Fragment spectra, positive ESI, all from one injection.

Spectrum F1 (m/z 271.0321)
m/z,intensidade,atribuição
92.0488,9,C6H6N+
108.0442,10,C6H6NO+
116.0257,3,
156.0117,100,C6H6NO2S+
157.0127,8,
271.0317,36,C9H11N4O2S2+ precursor
-> [M+H]+, C9H10N4O2S2, Cc1nnc(NS(=O)(=O)c2ccc(N)cc2)s1, sulfamethizole [level 2]. Class: Benzenoids > Benzene and substituted derivatives. tR 132 s.

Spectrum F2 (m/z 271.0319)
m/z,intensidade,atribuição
92.0490,14,C6H6N+
108.0447,13,C6H6NO+
116.0276,4,C3H6N3S+
156.0109,100,C6H6NO2S+
157.0143,7,
158.0066,4,
271.0323,50,C9H11N4O2S2+ precursor
-> sulfamethizole, C9H10N4O2S2, [M+H]+, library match (level 2). SMILES Cc1nnc(NS(=O)(=O)c2ccc(N)cc2)s1. Class: Benzenoids / Benzene and substituted derivatives. tR 133 s.

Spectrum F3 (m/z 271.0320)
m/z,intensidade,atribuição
92.0493,12,C6H6N+
108.0441,15,C6H6NO+
116.0282,3,C3H6N3S+
156.0110,100,C6H6NO2S+
157.0138,10,
271.0320,52,C9H11N4O2S2+ precursor
-> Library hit: sulfamethizole; C9H10N4O2S2; [M+H]+; Cc1nnc(NS(=O)(=O)c2ccc(N)cc2)s1. (Benzene and substituted derivatives). tR 134 s.

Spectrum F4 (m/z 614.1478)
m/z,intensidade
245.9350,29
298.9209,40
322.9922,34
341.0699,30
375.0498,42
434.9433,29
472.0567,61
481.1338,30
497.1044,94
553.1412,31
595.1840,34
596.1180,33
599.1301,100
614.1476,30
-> Unknown. tR 141 s.

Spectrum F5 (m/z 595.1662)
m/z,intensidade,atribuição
295.0588,23,C17H11O5+
307.0598,19,C18H11O5+
325.0718,53,
337.0695,35,C19H13O6+
349.0693,17,
355.0858,19,C12H19O12+
379.0799,26,
439.1026,18,
457.1140,55,C23H21O10+
475.1237,28,C23H23O11+
559.1454,28,C27H27O13+
577.1546,85,C27H29O14+
578.1574,28,
595.1647,100,C27H31O15+ precursor
-> [M+H]+, C27H30O15, O=c1cc(-c2ccc(O)cc2)oc2c(C3OC(CO)C(O)C(O)C3O)c(O)c(C3OC(CO)C(O)C(O)C3O)c(O)c12, Vicenin 2 [level 2] Alternative with the same formula: 5,7-dihydroxy-3-(4-hydroxyphenyl)-6,8-bis[3,4,5-trihydroxy-6-(hydroxymethyl)oxan-2-yl]chromen-4-one (O=c1c(-c2ccc(O)cc2)coc2c(C3OC(CO)C(O)C(O)C3O)c(O)c(C3OC(CO)C(O)C(O)C3O)c(O)c12). Belongs to Flavonoids. tR 141 s.

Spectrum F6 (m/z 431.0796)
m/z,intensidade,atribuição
75.0468,19,
92.0493,15,C6H6N+
108.0434,11,C6H6NO+
154.0493,10,C7H8NO3+
156.0089,51,
238.1047,65,C10H14N4O3+•
239.1049,12,
285.0213,80,
286.0259,18,
287.0167,28,C9H8ClN4O5+
302.0672,100,
303.0707,20,
357.9167,11,
431.0737,37,C16H20ClN4O6S+ precursor
-> Likely formula C16H19ClN4O6S ([M+H]+, ion C16H20ClN4O6S+). Likely class: Benzene and substituted derivatives. tR 147 s.

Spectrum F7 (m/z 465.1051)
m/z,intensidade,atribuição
135.0442,7,C8H7O2+
145.0132,7,C5H5O5+
145.0526,19,
147.0453,7,
190.0111,8,
255.1173,7,
300.1000,8,
303.0488,100,C15H11O7+
304.0527,32,
305.0464,9,
306.9884,8,
307.9977,8,
322.2286,8,
462.2397,7,
-> The ion is C21H21O12+. Likely class: Flavonoids. tR 168 s.

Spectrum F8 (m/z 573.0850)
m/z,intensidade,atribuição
211.1438,3,
215.1398,3,
271.0451,8,C11H11O8+
303.0485,19,C15H11O7+
304.0538,4,
324.0258,6,
325.0318,12,
377.0206,6,
395.0320,10,
487.0875,6,C23H19O12+
521.0531,5,
529.0577,4,
529.0942,10,C23H22NaO13+
573.0853,100,C24H22NaO15+ precursor
-> The ion is C24H22NaO15+. Likely class: Flavonoids. tR 174 s.

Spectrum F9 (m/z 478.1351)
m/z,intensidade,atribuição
136.0756,7,C8H10NO+
139.0404,7,
159.0245,5,
200.1030,8,
228.1024,17,C14H14NO2+
242.0779,5,
256.0962,41,C15H14NO3+
257.1012,9,
258.1106,7,C15H16NO3+
274.1107,11,
284.0914,15,C16H14NO4+
302.1021,100,C16H16NO5+
303.1042,20,
478.1397,12,
-> The ion is C22H24NO11+. tR 176 s.

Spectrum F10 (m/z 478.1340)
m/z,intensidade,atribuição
136.0725,8,
156.0746,4,
163.1126,4,
180.0666,4,
228.1038,6,
242.0773,4,
256.0998,19,
274.1090,6,
278.0416,4,
284.0900,19,C16H14NO4+
285.0870,3,
302.1017,100,C16H16NO5+
303.1048,18,
478.1355,20,C22H24NO11+ precursor
-> The ion is C22H24NO11+. tR 182 s.

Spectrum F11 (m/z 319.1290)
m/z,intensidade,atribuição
166.0505,14,
167.0692,7,C9H11O3+
184.0658,8,
188.0653,19,
214.0875,43,
227.0902,6,C11H15O5+
228.1006,24,C14H14NO2+
255.1128,11,C15H15N2O2+
256.0959,61,C15H14NO3+
274.1067,11,C15H16NO4+
284.0912,33,C16H14NO4+
302.1022,100,C16H16NO5+
303.1029,20,
319.1287,44,C16H19N2O5+ precursor
-> The ion is C16H19N2O5+. tR 191 s.

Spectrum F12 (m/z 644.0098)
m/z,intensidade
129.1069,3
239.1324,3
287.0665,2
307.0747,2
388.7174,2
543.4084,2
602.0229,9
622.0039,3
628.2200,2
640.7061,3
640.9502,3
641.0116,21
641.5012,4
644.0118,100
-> No annotation. tR 197 s.

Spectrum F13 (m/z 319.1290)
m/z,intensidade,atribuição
148.0757,9,C9H10NO+
166.0492,8,C8H8NO3+
188.0696,27,C11H10NO2+
194.0804,13,C10H12NO3+
214.0847,15,C13H12NO2+
228.1018,20,C14H14NO2+
256.0971,42,C15H14NO3+
257.0998,11,
284.0933,23,
285.0882,8,
301.1561,12,
302.1031,100,C16H16NO5+
303.1012,14,
319.1314,30,C16H19N2O5+ precursor
-> The ion is C16H19N2O5+. tR 199 s.

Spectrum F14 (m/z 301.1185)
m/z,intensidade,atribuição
170.0627,6,
197.0744,8,
212.9464,7,
227.1223,12,
238.0844,5,
239.0879,10,
250.1366,5,
255.1114,100,C15H15N2O2+
256.1139,7,
256.9625,5,
266.0824,8,
278.0178,5,
283.1099,28,
301.1173,72,C16H17N2O4+ precursor
-> The ion is C16H17N2O4+. tR 206 s.

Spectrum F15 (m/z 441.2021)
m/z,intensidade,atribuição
145.0277,21,C9H5O2+
177.0544,100,C10H9O3+ feruloyl acylium
178.0600,7,
248.1284,4,C14H18NO3+
265.1557,47,
266.1600,4,
291.1332,8,C15H19N2O4+
441.2015,39,C24H29N2O6+ precursor
-> Level 2: Diferuloyl putrescine | C24H28N2O6 | [M+H]+ | COc1cc(C=CC(=O)NCCCCNC(=O)C=Cc2ccc(O)c(OC)c2)ccc1O. (Benzenoids > Phenols). tR 208 s.

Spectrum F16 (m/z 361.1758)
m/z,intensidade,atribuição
183.0962,9,C5H15N2O5+
197.0822,7,
211.0934,6,
212.0920,7,C10H14NO4+
242.1058,8,
255.1112,100,C15H15N2O2+
256.1154,22,
269.1272,14,C16H17N2O2+
297.1222,100,C17H17N2O3+
298.1217,12,
315.1338,85,C17H19N2O4+
316.1340,14,
343.1679,21,
361.1750,64,C19H25N2O5+ precursor
-> Likely formula C19H24N2O5 ([M+H]+, ion C19H25N2O5+). tR 227 s.

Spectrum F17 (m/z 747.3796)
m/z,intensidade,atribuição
145.0989,4,
213.1611,8,
245.1566,4,
259.1716,4,
337.2503,4,
355.2638,100,C24H35O2+
356.2662,33,
357.2751,4,
373.2746,91,C24H37O3+
374.2768,26,
391.2841,23,C24H39O4+
392.2865,5,
409.2953,6,C24H41O5+
705.9811,5,
-> Likely formula C36H58O16 ([M+H]+, ion C36H59O16+). Likely class: Steroids and steroid derivatives. tR 233 s.
Chance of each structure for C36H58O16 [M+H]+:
- CC(CCC(=O)O)C1CCC2C3C(O)CC4CC(OC5OC(C(=O)O)C(OC6OC(CO)C(O)C(O)C6O)C(O)C5O)CCC4(C)C3CC(O)C12C (in silico), p=9%
- CC(CCC(=O)O)C1CCC2C3C(O)CC4CC(OC5OC(C(=O)O)C(O)C(OC6OC(CO)C(O)C(O)C6O)C5O)CCC4(C)C3CC(O)C12C (in silico), p=7%
- something else, p=84%

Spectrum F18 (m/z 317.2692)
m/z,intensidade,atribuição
83.0853,48,C6H11+
95.0850,28,C7H11+
97.1012,64,C7H13+
109.0987,31,
111.1162,53,C8H15+
121.0995,22,
125.1330,32,C9H17+
139.1465,22,
163.1492,20,
165.1263,20,C11H17O+
245.2251,48,C18H29+
263.2365,100,C18H31O+
281.2501,41,
299.2597,35,
-> Likely formula C18H36O4 ([M+H]+, ion C18H37O4+). Likely class: Fatty Acyls. tR 296 s.

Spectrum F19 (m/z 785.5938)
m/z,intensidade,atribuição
175.1471,4,
215.1793,4,
221.1535,3,
257.2283,3,
275.1971,4,
339.2603,3,
357.2796,100,C24H37O2+
358.2834,28,
359.2852,6,
375.2871,20,C24H39O3+
-> The ion is C48H81O8+. Likely class: Steroids and steroid derivatives. tR 311 s.
Chance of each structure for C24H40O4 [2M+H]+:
- ChenoDeoxyCholic acid, CC(CCC(=O)O)C1CCC2C3C(O)CC4CC(O)CCC4(C)C3CCC12C, p=30%
- Hyodeoxycholic acid, CC(CCC(=O)O)C1CCC2C3CC(O)C4CC(O)CCC4(C)C3CCC12C, p=6%
- something else, p=64%

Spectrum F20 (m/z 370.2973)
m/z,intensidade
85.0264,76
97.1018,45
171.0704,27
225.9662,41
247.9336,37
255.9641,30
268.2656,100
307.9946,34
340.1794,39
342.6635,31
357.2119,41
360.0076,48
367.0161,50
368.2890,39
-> Unknown. tR 320 s.

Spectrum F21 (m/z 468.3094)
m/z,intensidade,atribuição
104.1074,27,C5H14NO+
125.0013,14,
145.0055,11,C5H6O3P+
184.0734,60,C5H15NO4P+
185.0810,10,C9H13O4+
277.9490,7,
290.9380,9,
293.2589,9,
301.0736,14,
388.0843,9,
414.9893,7,
425.1828,8,
466.3266,11,
468.3099,100,C22H47NO7P+ precursor
-> Fragments are those of a lysophosphatidylcholine. Mass fits LPC 14:0, C22H46NO7P, as [M+H]+. tR 325 s.

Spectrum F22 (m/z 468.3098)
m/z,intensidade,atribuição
104.1056,18,
125.0017,5,
169.0153,5,
184.0476,6,
184.0738,50,C5H15NO4P+
294.3253,3,
300.0655,3,
309.1120,3,
375.7520,3,
401.1398,3,
419.3080,3,
450.3106,7,
466.3325,8,
468.3062,100,C22H47NO7P+ precursor
-> Level 3: LPC 14:0 | C22H46NO7P | [M+H]+. tR 327 s.

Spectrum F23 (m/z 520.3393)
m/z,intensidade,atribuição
86.0960,8,C5H12N+
104.1069,35,C5H14NO+
125.0015,8,
161.1253,5,
184.0725,84,C5H15NO4P+
197.0399,4,
203.0598,4,
252.1302,5,
258.1052,6,
357.1523,5,
469.3535,5,
495.8497,4,
502.3230,5,
520.3400,100,C26H51NO7P+ precursor
-> Level 3: LPC 18:2 | C26H50NO7P | [M+H]+. Double-bond position and branching are not determined. tR 350 s.

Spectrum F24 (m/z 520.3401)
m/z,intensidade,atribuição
104.0911,3,
104.1072,15,C5H14NO+
105.1078,4,
124.9980,8,
184.0731,68,C5H15NO4P+
185.0768,5,
502.3296,5,C26H49NO6P+
503.3337,3,
520.3396,100,C26H51NO7P+ precursor
-> Level 3: LPC 18:2 | C26H50NO7P | [M+H]+. tR 353 s.

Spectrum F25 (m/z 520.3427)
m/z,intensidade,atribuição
86.0963,4,C5H12N+
104.1064,21,C5H14NO+
124.9991,6,C2H6O4P+
184.0742,56,
185.0782,5,
502.3290,5,C26H49NO6P+
503.3309,2,
520.3405,100,C26H51NO7P+ precursor
-> [M+H]+ of LPC 18:2, C26H50NO7P (rule-based lipid annotation). tR 354 s.

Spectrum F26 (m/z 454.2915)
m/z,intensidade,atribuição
155.0188,22,
168.0745,11,
285.2405,10,C17H33O3+
313.2706,100,
314.2830,16,
315.2765,13,
337.1168,10,
410.0255,10,
428.8786,11,
436.2741,30,
437.3010,10,
451.1172,9,
451.2217,10,
454.2945,21,C21H45NO7P+ precursor
-> Lipid: LPE 16:0 (C21H44NO7P, [M+H]+). tR 354 s.

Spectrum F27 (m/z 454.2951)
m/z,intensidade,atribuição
216.0314,3,
282.2821,12,
285.2368,4,
313.2273,4,
313.2720,100,C19H37O3+
313.3556,5,
314.2679,9,C18H36NO3+
337.2014,11,
355.2151,11,
393.2388,9,C19H38O6P+
436.2908,20,
442.8193,4,
452.2965,5,
454.2978,14,
-> [M+H]+ of LPE 16:0, C21H44NO7P (rule-based lipid annotation). tR 355 s.

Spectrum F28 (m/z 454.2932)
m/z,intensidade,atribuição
198.0513,5,C5H13NO5P+
216.0627,6,C5H15NO6P+
232.9864,4,
282.2785,6,C18H36NO+
313.2732,100,C19H37O3+
314.2797,24,
393.2458,5,
415.2462,5,
436.2784,15,
437.2836,9,
438.2885,5,
443.8091,3,
454.2956,24,C21H45NO7P+ precursor
-> Level 3: LPE 16:0 | C21H44NO7P | [M+H]+. tR 357 s.

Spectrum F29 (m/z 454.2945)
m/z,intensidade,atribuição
81.0717,5,
216.0655,13,
282.2773,7,C18H36NO+
313.2322,8,
313.2741,100,C19H37O3+
314.2359,6,
314.2800,21,
393.2366,14,
395.1609,6,
421.9741,4,
436.2766,23,
437.2847,7,
452.3065,4,
454.2898,35,C21H45NO7P+ precursor
-> Level 3: LPE 16:0 | C21H44NO7P | [M+H]+. tR 358 s.

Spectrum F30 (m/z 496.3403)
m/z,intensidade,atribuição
124.9996,5,C2H6O4P+
184.0738,100,C5H15NO4P+
185.0784,11,
313.2744,3,
496.3394,30,C24H51NO7P+ precursor
-> The ion is C24H51NO7P+. Likely class: Glycerophospholipids. tR 358 s.

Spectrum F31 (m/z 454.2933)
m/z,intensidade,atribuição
124.0163,7,C2H7NO3P+
216.0665,12,
282.2810,12,
283.2793,5,
285.2315,7,
313.2744,100,C19H37O3+
314.2754,43,
337.2109,4,
353.1754,5,
356.1811,5,C14H31NO7P+
393.2349,6,
433.0228,5,
436.2815,23,C21H43NO6P+
454.2896,52,C21H45NO7P+ precursor
-> lysophosphatidylethanolamine; LPE 16:0; C21H44NO7P; [M+H]+. tR 359 s.

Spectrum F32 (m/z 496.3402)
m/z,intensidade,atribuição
86.0965,2,
104.1068,23,C5H14NO+
124.9989,5,C2H6O4P+
184.0733,59,C5H15NO4P+
185.0756,3,
313.2742,3,C19H37O3+
478.3262,5,C24H49NO6P+
479.3341,2,
496.3408,100,C24H51NO7P+ precursor
-> Level 3: LPC 16:0 | C24H50NO7P | [M+H]+. tR 366 s.

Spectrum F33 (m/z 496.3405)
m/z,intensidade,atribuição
86.0972,2,
104.1064,21,C5H14NO+
124.9991,4,C2H6O4P+
184.0733,54,C5H15NO4P+
185.0747,2,
313.2752,3,
478.3300,4,C24H49NO6P+
496.3403,100,C24H51NO7P+ precursor
-> Level 3: LPC 16:0 | C24H50NO7P | [M+H]+. Branching and the place of the chain on the backbone are not determined. tR 367 s.

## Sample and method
Sample origin: Homo sapiens
Acquired on: impact
Method: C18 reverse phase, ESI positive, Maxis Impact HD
Clinical group: healthy
Extract: ethanol-water (9:1)
Material: feces
Time: day 18
Title: Malawi Legume Study
MassIVE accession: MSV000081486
